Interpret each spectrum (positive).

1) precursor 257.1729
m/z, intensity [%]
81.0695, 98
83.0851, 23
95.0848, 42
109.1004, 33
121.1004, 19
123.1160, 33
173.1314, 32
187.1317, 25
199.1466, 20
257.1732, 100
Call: Composition C14H25O4+; not identified further. RT 9.9 min.
Assigned peaks: 257.1732 C14H25O4+ precursor; 187.1317 C10H19O3+ loss of C4H6O; 173.1314 C13H17+ loss of CH8O4; 123.1160 C9H15+; 121.1004 C9H13+; 109.1004 C8H13+; 95.0848 C7H11+; 83.0851 C6H11+; 81.0695 C6H9+

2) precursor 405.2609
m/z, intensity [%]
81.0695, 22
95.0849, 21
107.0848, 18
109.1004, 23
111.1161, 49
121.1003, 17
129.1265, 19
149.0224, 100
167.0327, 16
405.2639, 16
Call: Composition C24H37O5+; not identified further. RT 9.9 min.
Assigned peaks: 405.2639 C24H37O5+ precursor; 167.0327 C8H7O4+; 149.0224 C8H5O3+; 129.1265 C8H17O+; 121.1003 C9H13+; 111.1161 C8H15+; 109.1004 C8H13+; 107.0848 C8H11+; 95.0849 C7H11+; 81.0695 C6H9+

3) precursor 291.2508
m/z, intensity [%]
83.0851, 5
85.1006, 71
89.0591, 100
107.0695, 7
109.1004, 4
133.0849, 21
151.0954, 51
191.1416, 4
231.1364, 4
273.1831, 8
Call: Likely formula C16H34O4 ([M+H]+, ion C16H35O4+). Likely class: Organooxygen compounds. RT 9.9 min.
Assigned peaks: 151.0954 C6H15O4+; 107.0695 C4H11O3+; 85.1006 C6H13+; 83.0851 C6H11+
Chance of each structure for C16H34O4 [M+H]+: 2-[2-(2-decoxyethoxy)ethoxy]ethanol, CCCCCCCCCCOCCOCCOCCO: 0.30; 2-[2-[2-(8-methylnonoxy)ethoxy]ethoxy]ethanol, CC(C)CCCCCCCOCCOCCOCCO: 0.16; 2-[2-[2-(7-methylnonoxy)ethoxy]ethoxy]ethanol, CCC(C)CCCCCCOCCOCCOCCO: 0.06; 2-[2-[2-(3-methylnonoxy)ethoxy]ethoxy]ethanol, CCCCCCC(C)CCOCCOCCOCCO: 0.06; other: 0.42

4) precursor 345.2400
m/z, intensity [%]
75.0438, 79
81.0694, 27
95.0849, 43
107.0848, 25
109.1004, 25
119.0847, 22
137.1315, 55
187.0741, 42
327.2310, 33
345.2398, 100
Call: Composition C22H33O3+; not identified further. RT 10.0 min.
Assigned peaks: 345.2398 C22H33O3+ precursor; 187.0741 C12H11O2+; 137.1315 C10H17+; 119.0847 C9H11+; 109.1004 C8H13+; 107.0848 C8H11+; 95.0849 C7H11+; 81.0694 C6H9+; 75.0438 C3H7O2+

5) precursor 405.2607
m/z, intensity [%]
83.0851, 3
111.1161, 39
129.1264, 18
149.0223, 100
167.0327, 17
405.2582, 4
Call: Composition C24H37O5+; not identified further. RT 10.0 min.
Assigned peaks: 405.2582 C24H37O5+ precursor; 167.0327 C8H7O4+; 149.0223 C8H5O3+; 129.1264 C8H17O+; 111.1161 C8H15+

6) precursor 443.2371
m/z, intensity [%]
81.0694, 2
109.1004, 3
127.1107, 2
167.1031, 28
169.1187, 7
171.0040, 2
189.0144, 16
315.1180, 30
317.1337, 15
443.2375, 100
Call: Likely formula C24H36O6 ([M+Na]+, ion C24H36NaO6+). RT 10.0 min.
Assigned peaks: 443.2375 C24H36NaO6+ precursor; 317.1337 C16H22NaO5+; 315.1180 C16H20NaO5+; 189.0144 C8H6NaO4+; 169.1187 C8H18NaO2+; 167.1031 C8H16NaO2+; 127.1107 C8H15O+; 109.1004 C8H13+; 81.0694 C6H9+

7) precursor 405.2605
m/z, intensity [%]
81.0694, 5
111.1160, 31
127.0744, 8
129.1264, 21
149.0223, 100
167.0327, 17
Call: Composition C24H37O5+; not identified further. RT 10.1 min.
Assigned peaks: 167.0327 C8H7O4+; 149.0223 C8H5O3+; 129.1264 C8H17O+; 127.0744 C7H11O2+; 111.1160 C8H15+; 81.0694 C6H9+

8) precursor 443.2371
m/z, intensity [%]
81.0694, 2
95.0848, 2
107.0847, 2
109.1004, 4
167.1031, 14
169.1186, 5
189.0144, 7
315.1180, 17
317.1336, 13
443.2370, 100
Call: Likely formula C24H36O6 ([M+Na]+, ion C24H36NaO6+). RT 10.2 min.
Assigned peaks: 443.2370 C24H36NaO6+ precursor; 317.1336 C16H22NaO5+; 315.1180 C16H20NaO5+; 189.0144 C8H6NaO4+; 169.1186 C8H18NaO2+; 167.1031 C8H16NaO2+; 109.1004 C8H13+; 107.0847 C8H11+; 95.0848 C7H11+; 81.0694 C6H9+

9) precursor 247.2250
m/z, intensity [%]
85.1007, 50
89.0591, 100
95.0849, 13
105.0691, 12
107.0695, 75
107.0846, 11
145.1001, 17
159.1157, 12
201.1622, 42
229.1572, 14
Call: Likely formula C14H30O3 ([M+H]+, ion C14H31O3+). RT 10.2 min.
Assigned peaks: 107.0846 C8H11+; 107.0695 C4H11O3+; 95.0849 C7H11+; 85.1007 C6H13+
Chance of each structure for C14H30O3 [M+H]+: 2-(2-decoxyethoxy)ethanol, CCCCCCCCCCOCCOCCO: 0.37; other: 0.63

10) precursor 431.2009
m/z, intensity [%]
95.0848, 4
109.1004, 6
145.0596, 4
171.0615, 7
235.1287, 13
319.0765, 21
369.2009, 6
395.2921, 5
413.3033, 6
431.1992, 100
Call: Likely formula C22H32O7 ([M+Na]+, ion C22H32NaO7+). RT 10.2 min.
Assigned peaks: 431.1992 C22H32NaO7+ precursor; 369.2009 C21H30NaO4+ loss of CH2O3; 319.0765 C14H16NaO7+; 235.1287 C12H20NaO3+; 171.0615 C6H12NaO4+; 109.1004 C8H13+; 95.0848 C7H11+

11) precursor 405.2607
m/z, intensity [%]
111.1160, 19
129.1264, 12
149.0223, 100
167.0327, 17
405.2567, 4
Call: Composition C24H37O5+; not identified further. RT 10.2 min.
Assigned peaks: 405.2567 C24H37O5+ precursor; 167.0327 C8H7O4+; 149.0223 C8H5O3+; 129.1264 C8H17O+; 111.1160 C8H15+

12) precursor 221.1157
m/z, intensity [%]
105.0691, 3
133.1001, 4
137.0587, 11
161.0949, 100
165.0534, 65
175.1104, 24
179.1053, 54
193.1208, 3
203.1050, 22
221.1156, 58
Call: Composition C13H17O3+; not identified further. RT 10.3 min.
Assigned peaks: 221.1156 C13H17O3+ precursor; 203.1050 C13H15O2+ loss of H2O; 179.1053 C11H15O2+ loss of C2H2O; 175.1104 C12H15O+ loss of CH2O2; 165.0534 C9H9O3+ loss of C4H8; 161.0949 C11H13O+ loss of C2H4O2; 137.0587 C8H9O2+ loss of C5H8O; 133.1001 C10H13+ loss of C3H4O3

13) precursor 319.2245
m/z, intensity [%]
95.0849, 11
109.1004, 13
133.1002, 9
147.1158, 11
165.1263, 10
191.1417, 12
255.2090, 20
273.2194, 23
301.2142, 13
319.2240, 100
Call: Composition C20H31O3+; not identified further. Likely class: Prenol lipids. RT 10.3 min.
Assigned peaks: 319.2240 C20H31O3+ precursor; 301.2142 C20H29O2+ loss of H2O; 273.2194 C19H29O+ loss of CH2O2; 255.2090 C19H27+ loss of CH2O2 + H2O; 191.1417 C13H19O+; 165.1263 C11H17O+; 147.1158 C11H15+; 133.1002 C10H13+; 109.1004 C8H13+; 95.0849 C7H11+

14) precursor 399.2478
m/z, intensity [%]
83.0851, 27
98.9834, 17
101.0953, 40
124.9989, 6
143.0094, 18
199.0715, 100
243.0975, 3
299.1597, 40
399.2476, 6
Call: Neutral formula C18H39O7P ([M+H]+); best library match Tri(butoxyethyl)phosphate, SMILES CCCCOCCOP(=O)(OCCOCCCC)OCCOCCCC. Class: Organic acids and derivatives > Organic phosphoric acids and derivatives. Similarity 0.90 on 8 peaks. RT 10.3 min.
Assigned peaks: 399.2476 C18H40O7P+ precursor; 299.1597 C12H28O6P+; 243.0975 C8H20O6P+; 199.0715 C6H16O5P+; 143.0094 C2H8O5P+; 124.9989 C2H6O4P+; 101.0953 C6H13O+; 98.9834 H4O4P+; 83.0851 C6H11+

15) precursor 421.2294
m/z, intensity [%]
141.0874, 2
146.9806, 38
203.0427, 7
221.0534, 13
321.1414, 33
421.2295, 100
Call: Composition C18H39NaO7P+; not identified further. RT 10.3 min.
Assigned peaks: 421.2295 C18H39NaO7P+ precursor; 321.1414 C12H27NaO6P+; 221.0534 C6H15NaO5P+; 203.0427 C6H13NaO4P+; 146.9806 C2H5NaO4P+; 141.0874 C6H14NaO2+

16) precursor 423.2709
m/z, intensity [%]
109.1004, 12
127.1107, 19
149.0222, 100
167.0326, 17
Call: Best ion formula, uncertain: C24H39O6+. RT 10.3 min.
Assigned peaks: 167.0326 C8H7O4+; 149.0222 C8H5O3+; 127.1107 C8H15O+; 109.1004 C8H13+

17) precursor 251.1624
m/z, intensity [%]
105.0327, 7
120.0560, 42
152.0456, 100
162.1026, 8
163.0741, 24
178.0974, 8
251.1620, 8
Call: Composition C15H23O3+; not identified further. RT 10.3 min.
Assigned peaks: 251.1620 C15H23O3+ precursor; 163.0741 C10H11O2+ loss of C5H12O; 152.0456 C8H8O3+•; 120.0560 C8H8O+•; 105.0327 C7H5O+

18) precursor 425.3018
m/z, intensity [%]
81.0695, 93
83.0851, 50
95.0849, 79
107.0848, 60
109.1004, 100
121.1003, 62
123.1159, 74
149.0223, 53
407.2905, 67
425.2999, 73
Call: Composition C28H41O3+; not identified further. RT 10.4 min.
Assigned peaks: 425.2999 C28H41O3+ precursor; 407.2905 C28H39O2+ loss of H2O; 149.0223 C8H5O3+; 123.1159 C9H15+; 121.1003 C9H13+; 109.1004 C8H13+; 107.0848 C8H11+; 95.0849 C7H11+; 83.0851 C6H11+; 81.0695 C6H9+

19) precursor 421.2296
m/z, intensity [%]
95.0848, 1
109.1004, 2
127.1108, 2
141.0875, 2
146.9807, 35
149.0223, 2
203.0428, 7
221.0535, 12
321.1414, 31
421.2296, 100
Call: Composition C18H39NaO7P+; not identified further. Likely class: Organic phosphoric acids and derivatives. RT 10.4 min.
Assigned peaks: 421.2296 C18H39NaO7P+ precursor; 321.1414 C12H27NaO6P+; 221.0535 C6H15NaO5P+; 203.0428 C6H13NaO4P+; 146.9807 C2H5NaO4P+; 141.0875 C6H14NaO2+; 127.1108 C8H15O+; 109.1004 C8H13+

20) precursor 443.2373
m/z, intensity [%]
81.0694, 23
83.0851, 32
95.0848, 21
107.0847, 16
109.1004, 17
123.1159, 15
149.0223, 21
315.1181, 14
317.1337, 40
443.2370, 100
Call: Likely formula C24H36O6 ([M+Na]+, ion C24H36NaO6+). RT 10.4 min.
Assigned peaks: 443.2370 C24H36NaO6+ precursor; 317.1337 C16H22NaO5+; 315.1181 C16H20NaO5+; 149.0223 C8H5O3+; 123.1159 C9H15+; 109.1004 C8H13+; 107.0847 C8H11+; 95.0848 C7H11+; 83.0851 C6H11+; 81.0694 C6H9+

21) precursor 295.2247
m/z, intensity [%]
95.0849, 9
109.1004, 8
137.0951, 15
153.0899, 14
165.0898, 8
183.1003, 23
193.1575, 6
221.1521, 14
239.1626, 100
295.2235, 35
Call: Composition C18H31O3+; not identified further. RT 10.7 min.
Assigned peaks: 295.2235 C18H31O3+ precursor; 239.1626 C14H23O3+ loss of C4H8; 221.1521 C14H21O2+ loss of C4H10O; 193.1575 C13H21O+; 183.1003 C10H15O3+; 165.0898 C10H13O2+; 153.0899 C9H13O2+; 137.0951 C9H13O+; 109.1004 C8H13+; 95.0849 C7H11+

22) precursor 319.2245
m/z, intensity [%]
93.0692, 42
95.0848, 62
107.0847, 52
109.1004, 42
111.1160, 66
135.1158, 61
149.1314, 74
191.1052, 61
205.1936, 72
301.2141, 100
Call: Likely formula C20H30O3 ([M+H]+, ion C20H31O3+). RT 10.7 min.
Assigned peaks: 301.2141 C20H29O2+ loss of H2O; 205.1936 C15H25+; 191.1052 C12H15O2+; 149.1314 C11H17+; 135.1158 C10H15+; 111.1160 C8H15+; 109.1004 C8H13+; 107.0847 C8H11+; 95.0848 C7H11+; 93.0692 C7H9+

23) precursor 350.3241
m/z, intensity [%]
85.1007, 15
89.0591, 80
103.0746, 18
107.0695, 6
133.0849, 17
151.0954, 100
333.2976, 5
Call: Likely formula C19H40O4 ([M+NH4]+, ion C19H44NO4+). Likely class: Organooxygen compounds. RT 10.9 min.
Assigned peaks: 333.2976 C19H41O4+ loss of NH3; 151.0954 C6H15O4+; 107.0695 C4H11O3+; 103.0746 C5H11O2+; 85.1007 C6H13+
Chance of each structure for C19H40O4 [M+NH4]+: 2-[2-(2-tridecoxyethoxy)ethoxy]ethanol, CCCCCCCCCCCCCOCCOCCOCCO: 0.50; 2-[2-(2-tridecan-2-yloxyethoxy)ethoxy]ethanol, CCCCCCCCCCCC(C)OCCOCCOCCO: 0.09; other: 0.41

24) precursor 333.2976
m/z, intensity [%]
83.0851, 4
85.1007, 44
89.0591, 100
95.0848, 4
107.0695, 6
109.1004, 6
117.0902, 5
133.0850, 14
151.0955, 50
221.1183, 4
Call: Composition C19H41O4+; not identified further. RT 10.9 min.
Assigned peaks: 151.0955 C6H15O4+; 117.0902 C6H13O2+; 109.1004 C8H13+; 107.0695 C4H11O3+; 85.1007 C6H13+; 83.0851 C6H11+

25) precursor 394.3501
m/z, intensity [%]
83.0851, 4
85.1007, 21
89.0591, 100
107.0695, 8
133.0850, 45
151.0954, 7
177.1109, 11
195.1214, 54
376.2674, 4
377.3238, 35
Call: Likely formula C21H44O5 ([M+NH4]+, ion C21H48NO5+). Likely class: Organooxygen compounds. RT 11.0 min.
Assigned peaks: 377.3238 C21H45O5+ loss of NH3; 195.1214 C8H19O5+; 151.0954 C6H15O4+; 107.0695 C4H11O3+; 85.1007 C6H13+
Chance of each structure for C21H44O5 [M+NH4]+: 2-[2-[2-(2-tridecoxyethoxy)ethoxy]ethoxy]ethanol, CCCCCCCCCCCCCOCCOCCOCCOCCO: 0.13; 2-[2-[2-(2-tridecan-7-yloxyethoxy)ethoxy]ethoxy]ethanol, CCCCCCC(CCCCCC)OCCOCCOCCOCCO: 0.06; CCCCCCCCCCCC(C)OCCOCCOCCOCCO (in silico): 0.04; other: 0.77

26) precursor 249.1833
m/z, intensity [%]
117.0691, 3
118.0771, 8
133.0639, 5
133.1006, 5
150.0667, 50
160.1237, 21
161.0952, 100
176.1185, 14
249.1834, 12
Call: Composition C16H25O2+; not identified further. RT 11.8 min.
Assigned peaks: 249.1834 C16H25O2+ precursor; 176.1185 C12H16O+•; 161.0952 C11H13O+ loss of C5H12O; 160.1237 C12H16+•; 150.0667 C9H10O2+•; 133.1006 C10H13+; 133.0639 C9H9O+

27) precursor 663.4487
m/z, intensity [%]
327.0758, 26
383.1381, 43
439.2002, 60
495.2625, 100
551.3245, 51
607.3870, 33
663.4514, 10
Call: [M+H]+, C42H63O4P, CC(C)(C)c1ccc(OP(=O)(Oc2ccc(C(C)(C)C)cc2C(C)(C)C)Oc2ccc(C(C)(C)C)cc2C(C)(C)C)c(C(C)(C)C)c1, Tris(2,4-di-tert-butylphenyl)phosphate [level 2]. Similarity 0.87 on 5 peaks. RT 12.1 min.
Assigned peaks: 663.4514 C42H64O4P+ precursor; 607.3870 C38H56O4P+ loss of C4H8; 551.3245 C34H48O4P+; 495.2625 C30H40O4P+; 439.2002 C26H32O4P+; 383.1381 C22H24O4P+

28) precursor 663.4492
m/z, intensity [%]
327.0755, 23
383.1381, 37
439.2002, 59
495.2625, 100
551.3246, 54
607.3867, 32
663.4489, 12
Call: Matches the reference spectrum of Tris(2,4-di-tert-butylphenyl)phosphate. Formula C42H63O4P, ion [M+H]+, structure CC(C)(C)c1ccc(OP(=O)(Oc2ccc(C(C)(C)C)cc2C(C)(C)C)Oc2ccc(C(C)(C)C)cc2C(C)(C)C)c(C(C)(C)C)c1. Compound class: Organic acids and derivatives > Organic phosphoric acids and derivatives. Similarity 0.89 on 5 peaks. RT 12.3 min.
Assigned peaks: 663.4489 C42H64O4P+ precursor; 607.3867 C38H56O4P+ loss of C4H8; 551.3246 C34H48O4P+; 495.2625 C30H40O4P+; 439.2002 C26H32O4P+; 383.1381 C22H24O4P+

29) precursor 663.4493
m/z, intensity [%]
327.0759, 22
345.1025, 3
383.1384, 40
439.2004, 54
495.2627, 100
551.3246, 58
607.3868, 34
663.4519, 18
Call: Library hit: Tris(2,4-di-tert-butylphenyl)phosphate; C42H63O4P; [M+H]+; O(c1ccc(C(C)(C)C)cc1C(C)(C)C)P(=O)(Oc1ccc(C(C)(C)C)cc1C(C)(C)C)Oc1ccc(C(C)(C)C)cc1C(C)(C)C. Belongs to Organic phosphoric acids and derivatives. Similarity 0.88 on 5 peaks. RT 12.4 min.
Assigned peaks: 663.4519 C42H64O4P+ precursor; 607.3868 C38H56O4P+ loss of C4H8; 551.3246 C34H48O4P+; 495.2627 C30H40O4P+; 439.2004 C26H32O4P+; 383.1384 C22H24O4P+

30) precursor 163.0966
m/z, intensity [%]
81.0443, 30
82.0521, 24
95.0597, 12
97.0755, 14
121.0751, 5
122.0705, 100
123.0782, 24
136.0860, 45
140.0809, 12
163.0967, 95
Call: Composition C8H11N4+; not identified further. RT 12.8 min.
Assigned peaks: 163.0967 C8H11N4+ precursor; 136.0860 C7H10N3+ loss of HCN; 123.0782 C6H9N3+•; 122.0705 C6H8N3+ loss of C2H3N; 121.0751 C7H9N2+ loss of CH2N2; 97.0755 C5H9N2+ loss of C3H2N2; 95.0597 C5H7N2+ loss of C3H4N2; 81.0443 C4H5N2+ loss of C4H6N2

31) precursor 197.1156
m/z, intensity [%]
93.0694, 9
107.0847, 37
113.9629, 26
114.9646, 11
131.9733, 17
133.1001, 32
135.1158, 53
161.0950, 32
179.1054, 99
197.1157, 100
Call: Tentative: Loliolide (C11H16O3, [M+H]+), CC1(C)CC(O)CC2(C)OC(=O)C=C12, or a close isomer. Compound class: Benzofurans. RT 13.6 min.
Assigned peaks: 197.1157 C11H17O3+ precursor; 179.1054 C11H15O2+ loss of H2O; 161.0950 C11H13O+ loss of 2 H2O; 135.1158 C10H15+ loss of CH2O3; 133.1001 C10H13+ loss of CH2O2 + H2O; 107.0847 C8H11+ loss of C3H6O3; 93.0694 C7H9+

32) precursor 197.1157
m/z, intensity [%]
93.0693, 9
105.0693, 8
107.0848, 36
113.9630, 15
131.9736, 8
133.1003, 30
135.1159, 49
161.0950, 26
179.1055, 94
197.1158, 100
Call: [M+H]+, C11H16O3, CC1(C)CC(O)CC2(C)OC(=O)C=C12, Loliolide [level 2]. Class: Organoheterocyclic compounds > Benzofurans. RT 13.7 min.
Assigned peaks: 197.1158 C11H17O3+ precursor; 179.1055 C11H15O2+ loss of H2O; 161.0950 C11H13O+ loss of 2 H2O; 135.1159 C10H15+ loss of CH2O3; 133.1003 C10H13+ loss of CH2O2 + H2O; 107.0848 C8H11+ loss of C3H6O3; 105.0693 C8H9+ loss of C3H8O3; 93.0693 C7H9+

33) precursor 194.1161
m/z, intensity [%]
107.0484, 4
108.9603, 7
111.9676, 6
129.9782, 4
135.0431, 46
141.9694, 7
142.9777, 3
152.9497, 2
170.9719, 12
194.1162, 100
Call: Composition C11H16NO2+; not identified further. RT 13.7 min.
Assigned peaks: 194.1162 C11H16NO2+ precursor; 135.0431 C8H7O2+ loss of C3H9N; 107.0484 C7H7O+ loss of C4H9NO
Chance of each structure for C11H16NO2 [M]+: (4-carboxyphenyl)methyl-trimethylazanium, C[N+](C)(C)Cc1ccc(C(=O)O)cc1: 0.30; other: 0.70

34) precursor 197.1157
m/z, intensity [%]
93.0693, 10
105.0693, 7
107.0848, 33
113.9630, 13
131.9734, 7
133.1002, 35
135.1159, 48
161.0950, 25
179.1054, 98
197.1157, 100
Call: [M+H]+, C11H16O3, O1C(=O)C=C2C(C)(C)CC(O)CC12C, Loliolide [level 2]. (Benzofurans). RT 13.7 min.
Assigned peaks: 197.1157 C11H17O3+ precursor; 179.1054 C11H15O2+ loss of H2O; 161.0950 C11H13O+ loss of 2 H2O; 135.1159 C10H15+ loss of CH2O3; 133.1002 C10H13+ loss of CH2O2 + H2O; 107.0848 C8H11+ loss of C3H6O3; 105.0693 C8H9+ loss of C3H8O3; 93.0693 C7H9+

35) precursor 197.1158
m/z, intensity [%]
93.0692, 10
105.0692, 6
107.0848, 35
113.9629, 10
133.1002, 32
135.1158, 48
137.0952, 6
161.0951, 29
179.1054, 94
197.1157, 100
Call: Neutral formula C11H16O3 ([M+H]+); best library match Loliolide, SMILES CC1(C)CC(O)CC2(C)OC(=O)C=C12. Compound class: Benzofurans. RT 13.8 min.
Assigned peaks: 197.1157 C11H17O3+ precursor; 179.1054 C11H15O2+ loss of H2O; 161.0951 C11H13O+ loss of 2 H2O; 137.0952 C9H13O+ loss of C2H4O2; 135.1158 C10H15+ loss of CH2O3; 133.1002 C10H13+ loss of CH2O2 + H2O; 107.0848 C8H11+ loss of C3H6O3; 105.0692 C8H9+ loss of C3H8O3; 93.0692 C7H9+

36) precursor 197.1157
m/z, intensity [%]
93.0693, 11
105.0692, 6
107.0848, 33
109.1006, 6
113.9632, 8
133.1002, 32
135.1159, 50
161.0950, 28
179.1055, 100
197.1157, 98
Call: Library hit: Loliolide; C11H16O3; [M+H]+; CC1(C)CC(O)CC2(C)OC(=O)C=C12. Belongs to Organoheterocyclic compounds / Benzofurans. RT 13.9 min.
Assigned peaks: 197.1157 C11H17O3+ precursor; 179.1055 C11H15O2+ loss of H2O; 161.0950 C11H13O+ loss of 2 H2O; 135.1159 C10H15+ loss of CH2O3; 133.1002 C10H13+ loss of CH2O2 + H2O; 109.1006 C8H13+ loss of C3H4O3; 107.0848 C8H11+ loss of C3H6O3; 105.0692 C8H9+ loss of C3H8O3; 93.0693 C7H9+

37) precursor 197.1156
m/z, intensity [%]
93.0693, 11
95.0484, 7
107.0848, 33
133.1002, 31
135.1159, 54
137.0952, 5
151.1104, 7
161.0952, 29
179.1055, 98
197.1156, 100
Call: [M+H]+ of Loliolide (C11H16O3); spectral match. C1(O)CC(C)(C)C2=CC(=O)OC2(C)C1. Compound class: Organoheterocyclic compounds / Benzofurans. RT 14.0 min.
Assigned peaks: 197.1156 C11H17O3+ precursor; 179.1055 C11H15O2+ loss of H2O; 161.0952 C11H13O+ loss of 2 H2O; 151.1104 C10H15O+ loss of CH2O2; 137.0952 C9H13O+ loss of C2H4O2; 135.1159 C10H15+ loss of CH2O3; 133.1002 C10H13+ loss of CH2O2 + H2O; 107.0848 C8H11+ loss of C3H6O3; 95.0484 C6H7O+; 93.0693 C7H9+

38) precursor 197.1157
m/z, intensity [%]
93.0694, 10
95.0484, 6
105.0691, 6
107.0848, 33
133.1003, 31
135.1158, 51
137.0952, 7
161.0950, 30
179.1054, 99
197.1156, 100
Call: C11H16O3, seen as [M+H]+. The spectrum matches Loliolide, CC1(C)CC(O)CC2(C)OC(=O)C=C12 (MSI level 2). Class: Organoheterocyclic compounds > Benzofurans. RT 14.1 min.
Assigned peaks: 197.1156 C11H17O3+ precursor; 179.1054 C11H15O2+ loss of H2O; 161.0950 C11H13O+ loss of 2 H2O; 137.0952 C9H13O+ loss of C2H4O2; 135.1158 C10H15+ loss of CH2O3; 133.1003 C10H13+ loss of CH2O2 + H2O; 107.0848 C8H11+ loss of C3H6O3; 105.0691 C8H9+ loss of C3H8O3; 95.0484 C6H7O+; 93.0694 C7H9+

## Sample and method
Source given for the study: environmental samples
Instrument: Q Exactive
Preparation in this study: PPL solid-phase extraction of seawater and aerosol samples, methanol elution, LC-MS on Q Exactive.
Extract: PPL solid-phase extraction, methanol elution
Time: bloom 1
Dataset: IIN - MART2018 Sea Spray Aerosol
Repository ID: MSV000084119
